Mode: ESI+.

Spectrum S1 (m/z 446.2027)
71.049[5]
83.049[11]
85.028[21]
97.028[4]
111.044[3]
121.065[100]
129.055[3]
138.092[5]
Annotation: Ion formula C20H32NO10+; adduct and structure open. Class: Benzene and substituted derivatives. Retention 82 s.
Assigned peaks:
  m/z 71.049 C4H7O+
  m/z 83.049 C5H7O+
  m/z 85.028 C4H5O2+
  m/z 121.065 C8H9O+
  m/z 138.092 C8H12NO+

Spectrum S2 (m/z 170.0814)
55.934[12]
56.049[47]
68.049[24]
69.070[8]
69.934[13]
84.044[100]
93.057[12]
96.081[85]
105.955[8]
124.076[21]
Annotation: Ion formula C8H12NO3+; adduct and structure open. Retention 80 s.
Structure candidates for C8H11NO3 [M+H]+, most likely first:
  prop-2-enyl (2S)-5-oxopyrrolidine-2-carboxylate, C=CCOC(=O)C1CCC(=O)N1, p=10%
  1-cyclopropyl-5-oxopyrrolidine-2-carboxylic acid, O=C(O)C1CCC(=O)N1C1CC1, p=8%
  none of these, p=82%
Assigned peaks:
  m/z 56.049 C3H6N+
  m/z 68.049 C4H6N+
  m/z 69.070 C5H9+
  m/z 84.044 C4H6NO+
  m/z 93.057 C6H7N+•
  m/z 96.081 C6H10N+
  m/z 124.076 C7H10NO+

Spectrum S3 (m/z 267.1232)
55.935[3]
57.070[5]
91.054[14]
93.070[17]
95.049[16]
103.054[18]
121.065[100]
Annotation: Ion C14H19O5+, likely [M+H]+ of C14H18O5; structure open. Class: Phenols. Retention 78 s.
Structure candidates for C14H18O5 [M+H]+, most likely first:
  Trichodenol B, CC(O)C(=O)CCC(=O)OCCc1ccc(O)cc1, p=38%
  O=C(O)CCCCC(=O)OCCc1ccc(O)cc1 (in silico), p=4%
  none of these, p=58%
Assigned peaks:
  m/z 57.070 C4H9+
  m/z 91.054 C7H7+
  m/z 93.070 C7H9+
  m/z 95.049 C6H7O+
  m/z 103.054 C8H7+
  m/z 121.065 C8H9O+

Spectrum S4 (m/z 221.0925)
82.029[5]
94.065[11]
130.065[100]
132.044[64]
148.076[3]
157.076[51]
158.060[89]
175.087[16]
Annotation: Ion C11H13N2O3+, likely [M+H]+ of C11H12N2O3; structure open. Retention 86 s.
Structure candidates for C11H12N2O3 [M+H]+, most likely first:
  Oxindolylalanine, NC(CC1C(=O)Nc2ccccc21)C(=O)O, p=39%
  2-amino-3-(3-hydroxyindol-3-yl)propanoic acid, NC(CC1(O)C=Nc2ccccc21)C(=O)O, p=5%
  2-(3-amino-2-oxo-3,4-dihydro-1H-quinolin-4-yl)acetic acid, NC1C(=O)Nc2ccccc2C1CC(=O)O, p=4%
  NC1CC2(O)C(O)c3ccccc3N2C1=O (in silico), p=3%
  none of these, p=49%
Assigned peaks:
  m/z 82.029 C4H4NO+
  m/z 94.065 C6H8N+
  m/z 130.065 C9H8N+
  m/z 132.044 C8H6NO+
  m/z 157.076 C10H9N2+
  m/z 158.060 C10H8NO+
  m/z 175.087 C10H11N2O+

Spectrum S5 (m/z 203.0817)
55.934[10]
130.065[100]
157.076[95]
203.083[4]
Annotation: Ion formula C11H11N2O2+; adduct and structure open. Retention 85 s.
Structure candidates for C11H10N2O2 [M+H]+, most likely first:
  Imino-tryptophan, N=C(Cc1c[nH]c2ccccc12)C(=O)O, p=11%
  none of these, p=89%
Assigned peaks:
  m/z 130.065 C9H8N+
  m/z 157.076 C10H9N2+
  m/z 203.083 precursor

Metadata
Organism or sample type: Piper
Instrument: Orbitrap ID-X
Preparation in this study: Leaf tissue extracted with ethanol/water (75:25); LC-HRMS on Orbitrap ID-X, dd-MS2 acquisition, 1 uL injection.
Sample: extract: ethanol/water 75:25; material: leaf; method: LC-HRMS Orbitrap ID-X, dd-MS2, 1 uL injection
Dataset: Piper Plants LC-HRMS Screening
Keywords: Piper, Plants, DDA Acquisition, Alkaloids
